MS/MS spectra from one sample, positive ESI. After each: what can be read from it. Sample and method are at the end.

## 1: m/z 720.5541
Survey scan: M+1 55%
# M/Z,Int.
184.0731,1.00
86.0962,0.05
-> Fragments are those of a phosphatidylcholine. Mass fits PC 31:0, C39H78NO8P, as [M+H]+. Eluted at 11.5 min. Collision energy 30.
Peak assignments: 184.0731 = C5H15NO4P+; 86.0962 = C5H12N+

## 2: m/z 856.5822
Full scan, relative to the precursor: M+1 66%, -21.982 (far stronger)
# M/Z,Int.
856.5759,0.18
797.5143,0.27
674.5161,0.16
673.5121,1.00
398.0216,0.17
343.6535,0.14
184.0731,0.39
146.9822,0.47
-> Ion C48H84NNaO8P+, likely [M+Na]+ of C48H84NO8P; structure open. Class: Glycerophospholipids. Estimated probability 0.90. Eluted at 11.5 min. Collision energy 30.
Peak assignments: 856.5759 = precursor; 673.5121 = C36H75NaO7P+ (C12H9NO lost); 146.9822 = C2H5NaO4P+

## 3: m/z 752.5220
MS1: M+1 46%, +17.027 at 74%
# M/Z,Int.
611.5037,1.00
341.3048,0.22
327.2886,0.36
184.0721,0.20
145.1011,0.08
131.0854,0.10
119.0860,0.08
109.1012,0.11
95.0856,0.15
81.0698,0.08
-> The ion is C42H75NO8P+. Class: Glycerophospholipids. Estimated probability 1.00. Eluted at 11.5 min. Collision energy 30.
Peak assignments: 611.5037 = C40H67O4+ (C2H8NO4P lost); 341.3048 = C21H41O3+; 327.2886 = C20H39O3+; 184.0721 = C5H15NO4P+; 145.1011 = C11H13+; 131.0854 = C10H11+; 119.0860 = C9H11+; 109.1012 = C8H13+; 95.0856 = C7H11+; 81.0698 = C6H9+

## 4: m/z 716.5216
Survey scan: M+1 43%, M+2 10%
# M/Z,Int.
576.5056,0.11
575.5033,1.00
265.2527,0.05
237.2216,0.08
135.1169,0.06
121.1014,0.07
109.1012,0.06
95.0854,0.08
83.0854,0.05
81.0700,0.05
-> Level 3: PE 34:2 | C39H74NO8P | [M+H]+. Eluted at 11.5 min. Collision energy 30.
Peak assignments: 575.5033 = C37H67O4+ (C2H8NO4P lost); 265.2527 = C18H33O+; 237.2216 = C16H29O+; 135.1169 = C10H15+; 121.1014 = C9H13+; 109.1012 = C8H13+; 95.0854 = C7H11+; 83.0854 = C6H11+; 81.0700 = C6H9+

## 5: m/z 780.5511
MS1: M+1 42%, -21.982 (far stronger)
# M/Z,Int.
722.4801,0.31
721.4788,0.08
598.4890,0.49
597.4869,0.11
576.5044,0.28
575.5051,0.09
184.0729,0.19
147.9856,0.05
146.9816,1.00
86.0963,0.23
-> Lipid PC 34:2 (C42H80NO8P, [M+Na]+); chains and positions are not fixed. Another ion of the same compound would help confirm this. Estimated probability 0.92. Eluted at 11.5 min. Collision energy 30.
Peak assignments: 721.4788 = C39H71NaO8P+ (C3H9N lost); 597.4869 = C39H65O4+ (C3H15NNaO4P lost); 146.9816 = C2H5NaO4P+; 86.0963 = C5H12N+

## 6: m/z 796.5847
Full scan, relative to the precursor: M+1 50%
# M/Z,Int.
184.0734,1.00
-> Ion C45H83NO8P+, likely [M+H]+ of C45H82NO8P; structure open. Class: Glycerophospholipids. Estimated probability 0.98. Eluted at 11.5 min. Collision energy 30.
Peak assignments: 184.0734 = C5H15NO4P+

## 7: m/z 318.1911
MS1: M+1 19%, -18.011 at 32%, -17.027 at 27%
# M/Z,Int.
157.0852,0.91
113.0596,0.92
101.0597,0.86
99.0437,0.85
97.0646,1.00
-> The ion is C15H28NO6+. Estimated probability 0.92. Eluted at 11.5 min. Collision energy 30.
Peak assignments: 157.0852 = C8H13O3+ (C7H15NO3 lost); 113.0596 = C6H9O2+; 101.0597 = C5H9O2+; 99.0437 = C5H7O2+; 97.0646 = C6H9O+

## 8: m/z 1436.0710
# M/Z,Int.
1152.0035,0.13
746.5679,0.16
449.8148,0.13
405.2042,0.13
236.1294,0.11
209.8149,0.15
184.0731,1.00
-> Unassigned. Eluted at 11.5 min. Collision energy 30.

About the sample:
Instrument: Thermo Orbitrap ID-X Tribrid
Run type: pooled QC
Method: positive mode lipidomics, C18
Sample: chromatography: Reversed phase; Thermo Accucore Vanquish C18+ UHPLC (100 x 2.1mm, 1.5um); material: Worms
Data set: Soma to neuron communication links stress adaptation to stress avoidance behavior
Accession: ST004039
